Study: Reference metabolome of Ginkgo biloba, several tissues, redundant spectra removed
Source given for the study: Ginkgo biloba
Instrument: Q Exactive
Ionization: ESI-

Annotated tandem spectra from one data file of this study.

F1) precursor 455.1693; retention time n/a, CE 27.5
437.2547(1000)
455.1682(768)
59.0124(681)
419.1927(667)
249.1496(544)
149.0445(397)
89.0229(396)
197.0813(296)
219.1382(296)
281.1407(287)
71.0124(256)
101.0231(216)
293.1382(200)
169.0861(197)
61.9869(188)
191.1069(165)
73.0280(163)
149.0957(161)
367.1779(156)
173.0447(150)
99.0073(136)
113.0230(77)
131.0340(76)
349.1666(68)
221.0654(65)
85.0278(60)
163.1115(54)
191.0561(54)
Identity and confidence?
Not annotated.

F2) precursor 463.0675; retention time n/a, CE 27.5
309.0406(1000) [C17H9O6-]
281.0456(359) [C16H9O5-]
237.0555(176) [C15H9O3-]
109.0281(156)
265.0506(111) [C16H9O4-]
310.0467(108)
153.0182(107)
209.0602(97) [C14H9O2-]
253.0505(79) [C15H9O4-]
311.0559(64) [C17H11O6-]
135.0439(56)
179.0343(55) [C9H7O4-]
Identity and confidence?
C24H15O10-; most likely C24H16O10 as [M-H]-. No structure assigned.

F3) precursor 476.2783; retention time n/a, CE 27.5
279.2329(1000) [C18H31O2-]
476.2787(310) [C23H43NO7P- precursor]
78.9577(196)
196.0374(100) [C5H11NO5P-]
59.0124(60)
140.0108(53)
Annotation?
LPE 18:2, C23H44NO7P, [M-H]-; lysophosphatidylethanolamine by its class-specific fragments.

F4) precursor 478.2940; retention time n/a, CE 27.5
281.2487(1000) [C18H33O2-]
478.2942(417) [C23H45NO7P- precursor]
78.9576(413)
196.0374(100) [C5H11NO5P-]
61.9869(83)
152.9947(66)
140.0106(60)
171.0055(49)
What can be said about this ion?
lysophosphatidylethanolamine; LPE 18:1; C23H46NO7P; [M-H]-.

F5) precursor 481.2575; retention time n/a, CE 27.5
253.2173(1000) [C16H29O2-]
481.2573(265) [C22H42O9P- precursor]
152.9948(134)
167.0341(78)
78.9576(66)
What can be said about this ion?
Lipid: LPG 16:1 (C22H43O9P, [M-H]-). Double-bond position and branching are not determined.

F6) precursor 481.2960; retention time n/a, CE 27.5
463.2859(1000) [C30H39O4- (loss of H2O)]
445.2752(499) [C30H37O3- (loss of 2 H2O)]
481.3011(277) [C30H41O5- precursor]
253.2173(117) [C16H29O2-]
363.1960(102) [C24H27O3-]
123.0439(98)
337.2168(96) [C23H29O2-]
379.2654(96) [C26H35O2-]
99.0803(92)
122.0360(89)
167.0341(87)
71.0124(82)
379.2263(75)
57.0331(71)
451.2868(56) [C29H39O4- (loss of CH2O)]
244.1105(46)
435.2931(45)
71.0487(44)
464.2903(43)
239.1082(42) [C16H15O2-]
Identity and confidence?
The ion is C30H41O5-.

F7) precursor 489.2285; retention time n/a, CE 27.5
489.2285(1000) [C30H33O6- precursor]
404.1632(304) [C25H24O5-•]
405.1709(245) [C25H25O5- (loss of C5H8O)]
319.0975(102) [C20H15O4-]
123.0438(98)
305.0828(59) [C19H13O4-]
387.1603(54) [C25H23O4-]
390.1478(49) [C24H22O5-•]
291.1025(47) [C19H15O3-]
389.1392(42) [C24H21O5-]
403.1560(42) [C25H23O5- (loss of C5H10O)]
152.9947(35)
321.1129(34) [C20H17O4-]
306.0904(32) [C19H14O4-•]
277.0867(31) [C18H13O3-]
320.1050(27)
245.1183(21) [C15H17O3-]
281.1188(21) [C18H17O3-]
263.1080(19) [C18H15O2-]
303.1010(19)
304.0742(18)
318.0891(18)
78.9577(17)
269.1194(17) [C17H17O3-]
333.1131(17) [C21H17O4-]
243.1026(16) [C15H15O3-]
361.1070(16)
159.0442(15)
Annotation?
The ion is C30H33O6-.

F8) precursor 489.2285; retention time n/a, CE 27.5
489.2289(1000) [C30H33O6- precursor]
404.1630(225) [C25H24O5-•]
405.1707(160) [C25H25O5- (loss of C5H8O)]
319.0977(128) [C20H15O4-]
305.0825(96) [C19H13O4-]
123.0439(73)
390.1475(68) [C24H22O5-•]
306.0894(48) [C19H14O4-•]
387.1607(44) [C25H23O4-]
389.1398(40) [C24H21O5-]
291.1032(39) [C19H15O3-]
320.1050(37) [C20H16O4-•]
277.0869(32) [C18H13O3-]
321.1137(29) [C20H17O4-]
332.0703(25) [C20H12O5-•]
303.1029(23) [C20H15O3-]
403.1549(23) [C25H23O5- (loss of C5H10O)]
347.0927(22) [C21H15O5-]
263.1082(21) [C18H15O2-]
304.0743(21)
276.0796(20)
302.0949(19)
269.1181(17) [C17H17O3-]
281.1186(17) [C18H17O3-]
318.0901(16)
245.1179(15) [C15H17O3-]
301.0862(15)
361.1073(15)
What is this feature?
The ion is C30H33O6-.

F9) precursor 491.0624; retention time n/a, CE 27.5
447.0724(1000) [C24H15O9- (loss of CO2)]
403.0820(218) [C23H15O7- (loss of C2O4)]
256.0377(160) [C14H8O5-•]
293.0460(129) [C17H9O5-]
135.0439(123)
280.0379(103)
267.0664(89)
281.0453(86) [C16H9O5-]
179.0341(82)
445.2071(68)
242.0215(67)
243.0294(66) [C13H7O5-]
109.0281(58)
294.0530(58)
59.0124(49)
448.0778(44)
224.0470(42)
265.0514(41) [C16H9O4-]
311.0543(40)
329.0677(40)
Best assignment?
C25H15O11-; most likely C25H16O11 as [M-H]-. No structure assigned.

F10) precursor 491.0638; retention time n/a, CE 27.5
447.0724(1000) [C24H15O9- (loss of CO2)]
403.0822(667) [C23H15O7- (loss of C2O4)]
280.0377(277)
59.0124(250)
256.0377(247) [C14H8O5-•]
293.0462(199) [C17H9O5-]
294.0532(152) [C17H10O5-•]
430.2166(146)
285.1135(145)
242.0220(96)
281.0448(93)
227.0346(75) [C13H7O4-]
243.0296(73) [C13H7O5-]
109.0281(70)
251.0349(63)
448.0752(63)
288.0276(62)
224.0477(61)
265.0503(59) [C16H9O4-]
237.0555(58) [C15H9O3-]
431.1966(55)
148.0520(53)
431.2169(53)
253.0505(52) [C15H9O4-]
71.0124(47)
200.0472(46)
337.0350(46)
255.0296(44)
What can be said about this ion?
C25H15O11-; most likely C25H16O11 as [M-H]-. No structure assigned.

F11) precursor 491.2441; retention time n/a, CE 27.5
491.2444(1000) [C30H35O6- precursor]
321.1133(120) [C20H17O4-]
407.1870(95) [C25H27O5- (loss of C5H8O)]
307.0973(68) [C19H15O4-]
391.1558(53) [C24H23O5-]
152.9946(42)
245.1182(40) [C15H17O3-]
308.1052(29) [C19H16O4-•]
322.1200(27)
392.1643(26) [C24H24O5-•]
323.1296(25) [C20H19O4-]
406.1787(25) [C25H26O5-•]
78.9576(23)
349.1083(20) [C21H17O5-]
123.0437(18)
348.1005(16) [C21H16O5-•]
293.1189(15) [C19H17O3-]
173.0599(14)
279.1027(14) [C18H15O3-]
259.0979(13) [C15H15O4-]
295.0977(13) [C18H15O4-]
447.2530(13)
473.2356(13)
101.0594(12)
161.0599(12)
293.0834(12)
306.0878(12)
389.1762(12) [C25H25O4-]
Which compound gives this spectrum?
The ion is C30H35O6-.

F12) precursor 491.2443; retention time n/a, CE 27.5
245.1181(1000) [C15H17O3-]
491.2439(598) [C30H35O6- precursor]
257.1182(166) [C16H17O3-]
233.1180(160) [C14H17O3-]
217.1230(141) [C14H17O2-]
473.2338(96) [C30H33O5- (loss of H2O)]
373.1452(77) [C24H21O4-]
163.0755(71)
123.0442(66)
391.1561(60) [C24H23O5-]
407.1888(59)
173.0598(58)
392.1617(54)
215.1073(47) [C14H15O2-]
159.0445(46) [C10H7O2-]
258.1274(44)
What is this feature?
The ion is C30H35O6-.

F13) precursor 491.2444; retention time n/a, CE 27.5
491.2444(1000) [C30H35O6- precursor]
247.1339(910) [C15H19O3-]
231.1024(298) [C14H15O3-]
163.0755(273)
243.1025(163) [C15H15O3-]
229.1231(110) [C15H17O2-]
473.2354(92) [C30H33O5- (loss of H2O)]
257.1189(84) [C16H17O3-]
125.0597(80)
391.1557(74) [C24H23O5-]
245.1194(71) [C15H17O3-]
203.1070(59) [C13H15O2-]
219.1382(59)
365.1748(57)
135.0807(53)
97.0648(46)
123.0440(44)
147.0441(37)
What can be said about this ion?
The ion is C30H35O6-.

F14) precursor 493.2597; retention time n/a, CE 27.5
475.2501(1000) [C30H35O5- (loss of H2O)]
229.1230(892) [C15H17O2-]
457.2385(745) [C30H33O4- (loss of 2 H2O)]
245.1183(630) [C15H17O3-]
463.2490(532) [C29H35O5- (loss of CH2O)]
241.1233(523) [C16H17O2-]
231.1026(478) [C14H15O3-]
217.1231(445) [C14H17O2-]
493.2624(444) [C30H37O6- precursor]
233.1181(409) [C14H17O3-]
247.1341(389) [C15H19O3-]
215.1067(278)
243.1387(268) [C16H19O2-]
231.1382(258)
357.1490(238)
358.1600(189)
375.1624(184)
259.1332(181)
147.0805(173)
185.0603(171) [C12H9O2-]
259.0995(161)
133.0651(159) [C9H9O-]
445.2394(158) [C29H33O4- (loss of CH4O2)]
186.0679(152) [C12H10O2-•]
157.0650(148)
203.1067(145)
99.0801(141)
123.0803(141)
Annotation?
The ion is C30H37O6-.

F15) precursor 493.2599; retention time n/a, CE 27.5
493.2598(1000) [C30H37O6- precursor]
475.2502(290) [C30H35O5- (loss of H2O)]
245.1183(285) [C15H17O3-]
229.1227(238) [C15H17O2-]
152.9948(175)
463.2515(138)
78.9575(115)
435.2518(88)
457.2401(86) [C30H33O4- (loss of 2 H2O)]
123.0804(71)
259.1333(64) [C16H19O3-]
135.0434(58)
447.2543(57) [C29H35O4- (loss of CH2O2)]
101.0591(56)
220.8537(56)
217.1232(54) [C14H17O2-]
478.6978(48)
266.8475(47)
59.0123(46)
85.0281(46)
329.2880(44)
240.9042(43)
172.0524(41) [C11H8O2-•]
200.0868(41)
78.0941(40)
215.1076(37) [C14H15O2-]
69.8872(36)
What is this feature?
The ion is C30H37O6-.

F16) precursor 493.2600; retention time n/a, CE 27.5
493.2594(1000) [C30H37O6- precursor]
245.1180(423) [C15H17O3-]
244.1104(374) [C15H16O3-•]
475.2477(301)
449.2716(197) [C29H37O4- (loss of CO2)]
152.9949(180)
217.1233(126) [C14H17O2-]
78.9576(119)
259.0973(116) [C15H15O4-]
229.1230(108) [C15H17O2-]
231.1021(92) [C14H15O3-]
247.1343(85) [C15H19O3-]
99.0801(82)
435.2518(80)
135.0445(79) [C8H7O2-]
231.1391(79) [C15H19O2-]
201.0548(75)
457.2397(69) [C30H33O4- (loss of 2 H2O)]
59.0123(65)
173.0598(59)
123.0445(54) [C7H7O2-]
191.0340(54)
474.2340(54)
167.0140(47)
241.1228(47) [C16H17O2-]
215.1076(45) [C14H15O2-]
147.0812(41) [C10H11O-]
249.1460(41)
What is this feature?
The ion is C30H37O6-.

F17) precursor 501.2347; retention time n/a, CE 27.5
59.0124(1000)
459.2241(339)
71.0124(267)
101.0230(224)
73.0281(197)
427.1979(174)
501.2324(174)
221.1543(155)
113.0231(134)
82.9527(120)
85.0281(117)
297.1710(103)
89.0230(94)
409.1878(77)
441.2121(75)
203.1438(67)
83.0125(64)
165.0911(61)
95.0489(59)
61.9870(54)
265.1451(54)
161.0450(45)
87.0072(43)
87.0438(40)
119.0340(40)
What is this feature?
Unassigned.

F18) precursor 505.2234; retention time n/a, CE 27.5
505.2236(1000) [C30H33O7- precursor]
487.2139(72) [C30H31O6- (loss of H2O)]
459.2173(46) [C29H31O5- (loss of CH2O2)]
402.1479(35) [C25H22O5-•]
377.1778(31)
59.0122(27)
429.2776(27)
331.0977(23) [C21H15O4-]
289.0833(21)
375.1607(21) [C24H23O4-]
244.1115(16) [C15H16O3-•]
95.8721(15)
Which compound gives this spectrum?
The ion is C30H33O7-.

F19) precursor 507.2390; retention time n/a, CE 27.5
507.2388(1000) [C30H35O7- precursor]
479.2440(62) [C29H35O6- (loss of CO)]
377.1754(36) [C24H25O4-]
323.1291(30) [C20H19O4-]
259.0977(21) [C15H15O4-]
405.1702(19) [C25H25O5-]
489.2274(18) [C30H33O6- (loss of H2O)]
309.1130(16) [C19H17O4-]
334.1221(16) [C21H18O4-•]
245.1182(14) [C15H17O3-]
295.1347(14) [C19H19O3-]
307.1330(14)
395.1860(14) [C24H27O5-]
293.1191(13) [C19H17O3-]
391.1901(13)
281.1175(12)
367.1908(12) [C23H27O4-]
231.1020(11) [C14H15O3-]
310.1209(10) [C19H18O4-•]
311.1288(10) [C19H19O4-]
321.1142(10) [C20H17O4-]
351.1231(10) [C21H19O5-]
225.0549(9)
306.1262(9) [C20H18O3-•]
365.1762(9) [C23H25O4-]
84.0202(8)
239.0701(8)
283.1345(8) [C18H19O3-]
What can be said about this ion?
The ion is C30H35O7-.

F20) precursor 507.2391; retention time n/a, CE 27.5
245.1182(1000) [C15H17O3-]
489.2287(432) [C30H33O6- (loss of H2O)]
231.1025(191) [C14H15O3-]
217.1230(157) [C14H17O2-]
389.1400(134) [C24H21O5-]
507.2344(85) [C30H35O7- precursor]
202.0628(59)
203.1077(49) [C13H15O2-]
159.0439(41)
174.0675(40)
243.1025(40) [C15H15O3-]
What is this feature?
The ion is C30H35O7-.

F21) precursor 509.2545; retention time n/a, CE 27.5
245.1181(1000) [C15H17O3-]
233.1182(643) [C14H17O3-]
260.1056(506) [C15H16O4-•]
509.2556(383) [C30H37O7- precursor]
261.1129(200) [C15H17O4-]
247.1340(182) [C15H19O3-]
215.1071(168) [C14H15O2-]
491.2428(167)
479.2400(156)
263.1295(122) [C15H19O4-]
217.1231(120) [C14H17O2-]
165.0907(117)
231.1019(117)
149.0596(108)
259.0984(98) [C15H15O4-]
243.1038(94) [C15H15O3-]
161.0605(80) [C10H9O2-]
465.2655(80) [C29H37O5- (loss of CO2)]
257.1192(77) [C16H17O3-]
205.1239(74) [C13H17O2-]
203.1081(72) [C13H15O2-]
473.2348(69) [C30H33O5- (loss of 2 H2O)]
463.2494(68) [C29H35O5- (loss of CH2O2)]
189.0561(64) [C11H9O3-]
133.0650(61)
230.0953(58)
123.0442(56)
163.0761(56) [C10H11O2-]
Which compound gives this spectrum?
The ion is C30H37O7-.

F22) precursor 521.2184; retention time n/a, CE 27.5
232.1101(1000) [C14H16O3-•]
233.1179(480) [C14H17O3-]
477.2282(328) [C29H33O6- (loss of CO2)]
245.1182(326) [C15H17O3-]
259.0972(311) [C15H15O4-]
231.1027(223) [C14H15O3-]
205.1225(204)
217.0870(170) [C13H13O3-]
147.0440(139)
188.0471(135) [C11H8O3-•]
149.0594(126)
244.1096(120)
377.1390(106) [C23H21O5-]
293.0820(103) [C18H13O4-]
276.1005(91)
217.1212(76)
277.1090(61) [C15H17O5-]
175.0391(55)
503.2087(52) [C30H31O7- (loss of H2O)]
189.0549(51)
172.0520(46)
393.1704(46) [C24H25O5-]
521.2182(46) [C30H33O8- precursor]
321.0778(43) [C19H13O5-]
307.0977(41) [C19H15O4-]
What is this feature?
The ion is C30H33O8-.
